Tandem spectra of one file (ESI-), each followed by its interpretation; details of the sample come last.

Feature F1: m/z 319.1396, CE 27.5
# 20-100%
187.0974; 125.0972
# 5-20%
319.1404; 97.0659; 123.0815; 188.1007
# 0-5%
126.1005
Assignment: Ion C14H23O8-, likely [M-H]- of C14H24O8; structure open. Estimated probability 0.99.
Peak formulas, by exact mass: 319.1404 = C14H23O8- (precursor); 187.0974 = C9H15O4-; 125.0972 = C8H13O-; 123.0815 = C8H11O-; 97.0659 = C6H9O-

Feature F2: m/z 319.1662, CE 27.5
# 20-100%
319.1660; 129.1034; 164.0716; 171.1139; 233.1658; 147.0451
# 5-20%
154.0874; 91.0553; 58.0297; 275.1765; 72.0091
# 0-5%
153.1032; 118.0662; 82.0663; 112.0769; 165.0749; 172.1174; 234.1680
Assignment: Ion formula C17H23N2O4-; adduct and structure open. Class: Carboxylic acids and derivatives. Estimated probability 1.00.
Peak formulas, by exact mass: 319.1660 = C17H23N2O4- (precursor); 275.1765 = C16H23N2O2-; 233.1658 = C14H21N2O-; 171.1139 = C8H15N2O2-; 164.0716 = C9H10NO2-; 154.0874 = C8H12NO2-; 153.1032 = C8H13N2O-; 147.0451 = C9H7O2-; 129.1034 = C6H13N2O-; 118.0662 = C8H8N-; 112.0769 = C6H10NO-; 91.0553 = C7H7-; 82.0663 = C5H8N-; 72.0091 = C2H2NO2-; 58.0297 = C2H4NO-

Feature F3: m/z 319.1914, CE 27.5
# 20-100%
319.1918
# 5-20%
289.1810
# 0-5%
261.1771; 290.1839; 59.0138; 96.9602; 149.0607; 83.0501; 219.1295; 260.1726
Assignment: Ion formula C19H27O4-; adduct and structure open. Estimated probability 0.99.
Peak formulas, by exact mass: 319.1918 = C19H27O4- (precursor); 289.1810 = C18H25O3-; 59.0138 = C2H3O2-

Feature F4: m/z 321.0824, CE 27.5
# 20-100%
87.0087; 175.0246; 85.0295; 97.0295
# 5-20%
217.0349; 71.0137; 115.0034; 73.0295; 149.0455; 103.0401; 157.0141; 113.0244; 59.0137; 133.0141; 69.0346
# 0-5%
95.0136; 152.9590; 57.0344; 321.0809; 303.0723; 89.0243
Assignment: Ion C12H17O10-, likely [M-H]- of C12H18O10; structure open. Estimated probability 0.98.
Peak formulas, by exact mass: 321.0809 = C12H17O10- (precursor); 175.0246 = C6H7O6-; 157.0141 = C6H5O5-; 149.0455 = C5H9O5-; 133.0141 = C4H5O5-; 115.0034 = C4H3O4-; 113.0244 = C5H5O3-; 103.0401 = C4H7O3-; 97.0295 = C5H5O2-; 95.0136 = C5H3O2-; 87.0087 = C3H3O3-; 85.0295 = C4H5O2-; 73.0295 = C3H5O2-; 71.0137 = C3H3O2-; 69.0346 = C4H5O-; 59.0137 = C2H3O2-; 57.0344 = C3H5O-
Ranked candidates for C12H18O10 [M-H]-: 0.18 Lepidimoic acid, CC1OC(O)C(OC2OC(C(=O)O)=CC(O)C2O)C(O)C1O; 0.06 CC(O)C(O)C(O)C(C=O)OC1OC(C(=O)O)=CC(O)C1O; 0.06 CC(O)C1OC(O)C(OC2OC(C(=O)O)=CC(O)C2O)C1O; 0.03 O=C1OC(C(O)CO)C(O)=C1OC1OC(CO)C(O)CC1O; 0.67 not listed

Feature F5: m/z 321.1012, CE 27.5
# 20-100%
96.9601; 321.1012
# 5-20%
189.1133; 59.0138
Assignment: Ion C13H21O7S-, likely [M-H]- of C13H22O7S; structure open. Estimated probability 0.95.
Peak formulas, by exact mass: 321.1012 = C13H21O7S- (precursor); 189.1133 = C9H17O4-; 96.9601 = HO4S-; 59.0138 = C2H3O2-

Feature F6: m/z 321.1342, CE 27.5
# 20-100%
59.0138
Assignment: Ion C17H21O6-, likely [M-H]- of C17H22O6; structure open. Estimated probability 0.95.
Peak formulas, by exact mass: 59.0138 = C2H3O2-
Ranked candidates for C17H22O6 [M-H]-: 0.13 Tulipinolide diepoxide, C=C1C(=O)OC2C1C(OC(C)=O)CC1(C)OC1CCC1(C)OC21; 0.04 Tetraneurin A, C=C1C(=O)OC2C1CCC(COC(C)=O)C1(O)CCC(=O)C21C; 0.83 not listed

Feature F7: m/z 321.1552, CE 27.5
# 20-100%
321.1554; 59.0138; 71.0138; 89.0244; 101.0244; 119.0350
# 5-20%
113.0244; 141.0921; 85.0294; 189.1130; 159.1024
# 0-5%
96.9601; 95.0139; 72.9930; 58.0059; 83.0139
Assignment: Ion C14H25O8-, likely [M-H]- of C14H26O8; structure open. Estimated probability 0.99.
Peak formulas, by exact mass: 321.1554 = C14H25O8- (precursor); 189.1130 = C9H17O4-; 159.1024 = C8H15O3-; 141.0921 = C8H13O2-; 119.0350 = C4H7O4-; 113.0244 = C5H5O3-; 101.0244 = C4H5O3-; 89.0244 = C3H5O3-; 85.0294 = C4H5O2-; 71.0138 = C3H3O2-; 59.0138 = C2H3O2-

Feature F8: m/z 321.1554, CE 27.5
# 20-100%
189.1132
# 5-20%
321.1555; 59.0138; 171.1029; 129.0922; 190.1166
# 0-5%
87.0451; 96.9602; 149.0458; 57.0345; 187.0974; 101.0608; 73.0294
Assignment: Ion C14H25O8-, likely [M-H]- of C14H26O8; structure open. Estimated probability 0.99.
Peak formulas, by exact mass: 321.1555 = C14H25O8- (precursor); 189.1132 = C9H17O4-; 171.1029 = C9H15O3-; 149.0458 = C5H9O5-; 129.0922 = C7H13O2-; 87.0451 = C4H7O2-; 59.0138 = C2H3O2-
Ranked candidates for C14H26O8 [M-H]-: 0.19 CCC(C)C(CC(O)CC(=O)O)OC1OC(CO)C(O)C1O; 0.81 not listed

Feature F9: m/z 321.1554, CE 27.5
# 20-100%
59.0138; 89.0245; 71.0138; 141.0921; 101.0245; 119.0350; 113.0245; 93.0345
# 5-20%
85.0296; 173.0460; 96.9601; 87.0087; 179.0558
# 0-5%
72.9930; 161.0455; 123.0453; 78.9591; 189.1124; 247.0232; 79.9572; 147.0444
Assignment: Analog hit: 2-(hydroxymethyl)-6-(6-hydroxy-6-methyl-3-propan-2-ylcyclohex-3-en-1-yl)oxyoxane-3,4,5-triol | CC(C)C1=CCC(C)(O)C(OC2OC(CO)C(O)C(O)C2O)C1 | [M+CH3COO]- | delta -70.0419 | -C4H6O. (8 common, 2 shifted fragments) Formula C12H22O6, [M+CH3COO]-. The scaffold is a hypothesis.
Peak formulas, by exact mass: 179.0558 = C6H11O6-; 119.0350 = C4H7O4-; 113.0245 = C5H5O3-; 101.0245 = C4H5O3-; 89.0245 = C3H5O3-; 72.9930 = C2HO3-; 71.0138 = C3H3O2-; 59.0138 = C2H3O2-

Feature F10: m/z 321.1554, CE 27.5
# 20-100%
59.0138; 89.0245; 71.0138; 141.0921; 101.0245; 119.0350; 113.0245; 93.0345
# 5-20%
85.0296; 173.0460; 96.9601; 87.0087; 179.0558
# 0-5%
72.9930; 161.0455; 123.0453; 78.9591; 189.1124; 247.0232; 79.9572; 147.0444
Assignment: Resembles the [M+CH3COO]- spectrum of 2-(hydroxymethyl)-6-(6-hydroxy-6-methyl-3-propan-2-ylcyclohex-3-en-1-yl)oxyoxane-3,4,5-triol (CC(C)C1=CCC(C)(O)C(OC2OC(CO)C(O)C(O)C2O)C1, m/z 391.1974); the precursor differs by -C4H6O. 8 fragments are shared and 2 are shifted. Formula C12H22O6, [M+CH3COO]-. The scaffold is a hypothesis.
Peak formulas, by exact mass: 179.0558 = C6H11O6-; 119.0350 = C4H7O4-; 113.0245 = C5H5O3-; 101.0245 = C4H5O3-; 89.0245 = C3H5O3-; 72.9930 = C2HO3-; 71.0138 = C3H3O2-; 59.0138 = C2H3O2-

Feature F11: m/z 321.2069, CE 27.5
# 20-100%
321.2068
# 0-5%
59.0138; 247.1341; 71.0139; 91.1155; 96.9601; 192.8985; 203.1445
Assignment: Ion formula C19H29O4-; adduct and structure open. Estimated probability 0.97.
Peak formulas, by exact mass: 321.2068 = C19H29O4- (precursor); 247.1341 = C15H19O3-; 203.1445 = C14H19O-; 71.0139 = C3H3O2-; 59.0138 = C2H3O2-

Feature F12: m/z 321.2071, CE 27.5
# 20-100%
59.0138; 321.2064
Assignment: Ion formula C19H29O4-; adduct and structure open. Estimated probability 0.98.
Peak formulas, by exact mass: 321.2064 = C19H29O4- (precursor); 59.0138 = C2H3O2-

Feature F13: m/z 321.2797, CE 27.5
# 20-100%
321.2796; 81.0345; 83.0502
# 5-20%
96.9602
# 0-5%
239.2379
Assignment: Ion formula C21H37O2-; adduct and structure open. Estimated probability 0.90.
Peak formulas, by exact mass: 321.2796 = C21H37O2- (precursor); 83.0502 = C5H7O-; 81.0345 = C5H5O-

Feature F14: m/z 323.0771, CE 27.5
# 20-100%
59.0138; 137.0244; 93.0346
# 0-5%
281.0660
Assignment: Ion C15H15O8-, likely [M-H]- of C15H16O8; structure open. Estimated probability 0.89.
Peak formulas, by exact mass: 137.0244 = C7H5O3-; 93.0346 = C6H5O-; 59.0138 = C2H3O2-

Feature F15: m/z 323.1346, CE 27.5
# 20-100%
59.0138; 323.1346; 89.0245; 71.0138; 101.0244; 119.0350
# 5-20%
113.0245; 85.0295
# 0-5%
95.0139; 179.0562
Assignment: Ion formula C13H23O9-; adduct and structure open. Estimated probability 1.00.
Peak formulas, by exact mass: 323.1346 = C13H23O9- (precursor); 119.0350 = C4H7O4-; 113.0245 = C5H5O3-; 101.0244 = C4H5O3-; 95.0139 = C5H3O2-; 89.0245 = C3H5O3-; 85.0295 = C4H5O2-; 71.0138 = C3H3O2-; 59.0138 = C2H3O2-

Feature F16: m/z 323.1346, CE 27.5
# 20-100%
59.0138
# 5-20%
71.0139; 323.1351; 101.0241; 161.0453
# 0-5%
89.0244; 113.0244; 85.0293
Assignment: Ion formula C13H23O9-; adduct and structure open. Estimated probability 1.00.
Peak formulas, by exact mass: 323.1351 = C13H23O9- (precursor); 161.0453 = C6H9O5-; 101.0241 = C4H5O3-; 89.0244 = C3H5O3-; 71.0139 = C3H3O2-; 59.0138 = C2H3O2-

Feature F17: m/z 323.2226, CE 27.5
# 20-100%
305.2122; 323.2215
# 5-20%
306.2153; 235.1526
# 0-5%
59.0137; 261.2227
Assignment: Ion C19H31O4-, likely [M-H]- of C19H32O4; structure open. Estimated probability 0.98.
Peak formulas, by exact mass: 323.2215 = C19H31O4- (precursor); 305.2122 = C19H29O3-; 261.2227 = C18H29O-; 59.0137 = C2H3O2-

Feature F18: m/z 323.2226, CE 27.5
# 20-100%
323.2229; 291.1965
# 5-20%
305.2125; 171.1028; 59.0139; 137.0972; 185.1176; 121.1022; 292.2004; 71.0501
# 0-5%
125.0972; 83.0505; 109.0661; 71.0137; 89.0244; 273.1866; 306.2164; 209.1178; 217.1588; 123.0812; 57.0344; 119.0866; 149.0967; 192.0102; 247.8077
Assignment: Ion C19H31O4-, likely [M-H]- of C19H32O4; structure open. Class: Fatty Acyls. Estimated probability 0.99.
Peak formulas, by exact mass: 323.2229 = C19H31O4- (precursor); 305.2125 = C19H29O3-; 291.1965 = C18H27O3-; 273.1866 = C18H25O2-; 171.1028 = C9H15O3-; 137.0972 = C9H13O-; 125.0972 = C8H13O-; 123.0812 = C8H11O-; 121.1022 = C9H13-; 109.0661 = C7H9O-; 89.0244 = C3H5O3-; 83.0505 = C5H7O-; 71.0501 = C4H7O-; 71.0137 = C3H3O2-; 59.0139 = C2H3O2-; 57.0344 = C3H5O-

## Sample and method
Source given for the study: Helianthus annuus
MS platform: Q Exactive
Study: Reference metabolome of Helianthus annuus, several tissues, redundant spectra removed
